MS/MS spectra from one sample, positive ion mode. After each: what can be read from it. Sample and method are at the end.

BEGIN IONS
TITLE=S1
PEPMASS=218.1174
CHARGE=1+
79.0549 2
91.0539 3
130.0652 15 C9H8N+ (C4H8O2 lost)
153.9369 2
157.0882 3
159.0810 3
166.9452 5
172.9531 3
180.9295 2
194.9409 20
200.1068 100 C13H14NO+ (H2O lost)
201.1110 4
212.9512 11
218.1183 23 C13H16NO2+ precursor
END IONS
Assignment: Ion C13H16NO2+, likely [M+H]+ of C13H15NO2; structure open. Likely class: Indoles and derivatives. (p = 0.95). tR 3.8 min.
Chance of each structure for C13H15NO2 [M+H]+: 4-(1H-indol-3-yl)-3-methylbutanoic acid, CC(CC(=O)O)Cc1c[nH]c2ccccc12: 0.46 | 3-hydroxy-5-(1H-indol-3-yl)pentan-2-one, CC(=O)C(O)CCc1c[nH]c2ccccc12: 0.12 | CCC(=O)C(O)Cc1c[nH]c2ccccc12 (in silico): 0.04 | 1-hydroxy-1-(1H-indol-3-yl)-3-methylbutan-2-one, CC(C)C(=O)C(O)c1c[nH]c2ccccc12: 0.03 | something else: 0.35

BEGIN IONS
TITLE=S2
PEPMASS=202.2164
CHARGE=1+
50.0223 1
57.0704 8 C4H9+
62.0604 13 C2H8NO+
74.0963 2 C4H12N+
85.1014 2 C6H13+
119.9571 3
129.0700 2
137.9677 3
143.0858 3
157.1012 4
159.0810 3
175.1123 2
184.2061 4 C12H26N+ (H2O lost)
185.0963 3
192.9114 4
202.2164 100 C12H28NO+ precursor
END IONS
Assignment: Ion formula C12H28NO+; adduct and structure open. (p = 0.96). tR 4.3 min.

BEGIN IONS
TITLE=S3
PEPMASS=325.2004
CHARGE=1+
57.0339 46 C3H5O+
67.0546 27 C5H7+
79.0545 28 C6H7+
81.0702 20 C6H9+
83.0857 19 C6H11+
95.0855 38 C7H11+
97.0649 62 C6H9O+
97.1010 38 C7H13+
107.0855 21 C8H11+
109.0649 19 C7H9O+
109.1015 10 C8H13+
119.0857 24 C9H11+
121.0650 23 C8H9O+
121.1011 35 C9H13+
123.0806 35 C8H11O+
125.0595 33 C7H9O2+
125.0961 29 C8H13O+
131.0854 20 C10H11+
135.0805 28 C9H11O+
139.1119 19 C9H15O+
155.1063 18 C9H15O2+
159.0805 49 C11H11O+
233.1538 67 C15H21O2+ (C3H8O3 lost)
251.1649 21 C15H23O3+ (C3H6O2 lost)
271.1693 59 C18H23O2+ (3 H2O lost)
289.1793 100 C18H25O3+ (2 H2O lost)
307.1901 40 C18H27O4+ (H2O lost)
325.2015 22 C18H29O5+ precursor
END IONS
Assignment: Ion formula C18H29O5+; adduct and structure open. Another ion of the same compound would help confirm this. (p = 0.96). tR 4.9 min.

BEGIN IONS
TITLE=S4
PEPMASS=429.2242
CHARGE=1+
222.8084 2
276.2316 2
385.1992 3 C21H30NaO5+ (C2H4O lost)
411.2150 3 C23H32NaO5+ (H2O lost)
429.2250 100 C23H34NaO6+ precursor
END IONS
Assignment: Ion formula C23H34NaO6+; adduct and structure open. (p = 0.95). tR 4.9 min.

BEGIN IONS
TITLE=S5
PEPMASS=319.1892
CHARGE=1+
71.0494 47 C4H7O+
71.9706 5
79.0544 7 C6H7+
81.0700 66 C6H9+
91.0540 7 C7H7+
93.9723 5
95.0857 5 C7H11+
96.9552 5
99.0440 20 C5H7O2+
105.0700 9 C8H9+
107.0492 7 C7H7O+
109.0647 100 C7H9O+
117.0697 10 C9H9+
119.0847 7 C9H11+
129.0694 9 C10H9+
131.0489 13 C9H7O+
133.0646 28 C9H9O+
147.0804 28 C10H11O+
149.0616 7
149.0955 13 C10H13O+
165.0905 12 C10H13O2+
188.2062 6
205.1198 5
319.1896 24 C19H27O4+ precursor
END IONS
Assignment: Ion formula C19H27O4+; adduct and structure open. (p = 0.99). tR 5.5 min.

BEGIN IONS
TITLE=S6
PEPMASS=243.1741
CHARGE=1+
57.0703 27 C4H9+
67.0544 6 C5H7+
71.0859 11 C5H11+
85.1013 8 C6H13+
91.0542 4 C7H7+
95.0856 4 C7H11+
104.1373 4
105.0695 7 C8H9+
115.0553 5
115.9327 4
116.9719 8
117.0695 9 C9H9+
131.0854 25 C10H11+
145.1016 21 C11H13+ (C6H10O lost)
147.1169 8 C11H15+ (C6H8O lost)
159.0806 7 C11H11O+ (C6H12 lost)
159.1173 10 C12H15+ (C5H8O lost)
169.1015 20 C13H13+ (C4H10O lost)
173.0963 5 C12H13O+ (C5H10 lost)
173.1329 28 C13H17+ (C4H6O lost)
187.1478 10 C14H19+ (C3H4O lost)
199.1472 10 C15H19+ (C2H4O lost)
201.1636 11 C15H21+ (C2H2O lost)
210.8851 10
220.9068 9
225.1637 11 C17H21+ (H2O lost)
233.9004 17
243.1744 100 C17H23O+ precursor
END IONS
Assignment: Ion formula C17H23O+; adduct and structure open. (p = 0.99). tR 5.9 min.

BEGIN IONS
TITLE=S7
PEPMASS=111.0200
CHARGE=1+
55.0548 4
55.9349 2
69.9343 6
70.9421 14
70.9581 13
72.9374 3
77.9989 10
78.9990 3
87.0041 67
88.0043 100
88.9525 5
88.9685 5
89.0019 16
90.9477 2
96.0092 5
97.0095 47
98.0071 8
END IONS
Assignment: Unknown. tR 6.1 min.

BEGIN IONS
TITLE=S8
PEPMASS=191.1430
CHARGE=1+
57.0339 2
67.0545 6 C5H7+
79.0544 6 C6H7+
81.0700 14 C6H9+
83.0492 3 C5H7O+
91.0542 8 C7H7+
93.0700 15 C7H9+ (C6H10O lost)
95.0858 11 C7H11+ (C6H8O lost)
97.0646 3 C6H9O+ (C7H10 lost)
105.0699 10 C8H9+ (C5H10O lost)
107.0488 2 C7H7O+ (C6H12 lost)
107.0856 13 C8H11+ (C5H8O lost)
109.1014 3 C8H13+ (C5H6O lost)
117.0699 11 C9H9+ (C4H10O lost)
119.0854 8 C9H11+ (C4H8O lost)
121.0646 3 C8H9O+ (C5H10 lost)
121.1008 8 C9H13+ (C4H6O lost)
131.0854 25 C10H11+ (C3H8O lost)
133.1012 7 C10H13+ (C3H6O lost)
135.1173 3 C10H15+ (C3H4O lost)
145.1012 11 C11H13+ (C2H6O lost)
147.1167 16 C11H15+ (C2H4O lost)
149.0959 2 C10H13O+ (C3H6 lost)
149.1332 3 C11H17+ (C2H2O lost)
163.1117 2
163.1479 6 C12H19+ (CO lost)
173.1326 46 C13H17+ (H2O lost)
191.1431 100 C13H19O+ precursor
END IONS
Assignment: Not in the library, but it fragments like b-Caryophyllene oxide (C=C1CCC2OC2(C)CCC2C1CC2(C)C) offset by -30.0470 = -C2H6. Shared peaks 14, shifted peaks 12. Formula C13H18O, [M+H]+. The link is tentative. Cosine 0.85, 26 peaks. tR 6.3 min.

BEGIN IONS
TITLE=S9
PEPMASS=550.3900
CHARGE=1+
60.0811 4
65.9225 2
86.0966 21 C5H12N+
104.1069 93 C5H14NO+
120.8478 2
124.9999 5 C2H6O4P+
133.8616 2
184.0734 100 C5H15NO4P+
294.1884 2
324.8954 2
494.9956 3
517.9224 2
550.3877 4 C28H57NO7P+ precursor
END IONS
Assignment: Ion formula C28H57NO7P+; adduct and structure open. Likely class: Glycerophospholipids. (p = 1.00). tR 7.0 min.

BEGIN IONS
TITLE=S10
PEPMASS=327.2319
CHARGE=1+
69.0703 7 C5H9+
71.0499 6 C4H7O+
95.0164 8
119.0860 13 C9H11+
129.0699 11 C10H9+
145.1013 10 C11H13+
171.1176 10 C13H15+
235.8968 9
263.8916 11
309.1506 10
309.2223 12 C22H29O+ (H2O lost)
327.2322 100 C22H31O2+ precursor
END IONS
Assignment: Ion formula C22H31O2+; adduct and structure open. (p = 0.98). tR 7.7 min.
Chance of each structure: Penostatin A, CCCCCCCC=CC1OC2C(=O)C=C3CC(O)CC3C2C=C1C as [M+H-H2O]+: 0.11 | C=CC1(O)CCC2C3CC=C4C=C(OC)CCC4(C)C3=CCC21C as [M+H]+: 0.09 | something else: 0.80

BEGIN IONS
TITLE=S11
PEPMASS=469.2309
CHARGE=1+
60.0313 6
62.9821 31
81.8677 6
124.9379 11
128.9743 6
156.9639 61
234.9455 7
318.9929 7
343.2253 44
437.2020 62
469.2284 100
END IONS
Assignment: Unknown. tR 7.7 min.

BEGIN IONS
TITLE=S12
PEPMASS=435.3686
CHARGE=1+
59.9322 5
89.0597 100
96.9682 7
133.0860 57
184.0746 11
191.8507 7
195.1225 30 C8H19O5+
235.2547 8
239.1487 8 C10H23O6+
248.7933 7
307.7427 9
END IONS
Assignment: Ion C24H51O6+, likely [M+H]+ of C24H50O6; structure open. (p = 0.97). tR 7.8 min.
Chance of each structure for C24H50O6 [M+H]+: CCCCCCCCCCCCCCOCCOCCOCCOCCOCCO: 0.10 | OCCCCCCCCCCCCCCCCOCCOCCOCCOCCO (in silico): 0.05 | CCCCCCCCCCCCCCC(O)COCCOCCOCCOCCO (in silico): 0.03 | something else: 0.82

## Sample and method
Organism or sample type: Mus musculus
Mass spectrometer: Q Exactive
Material: kidney
Extract: methanol-water (1:1)
Method: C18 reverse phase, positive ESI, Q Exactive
Sex: female
Dataset: ABX 3D Mouse Plates 17-21
Tags: Antibiotics, mouse models
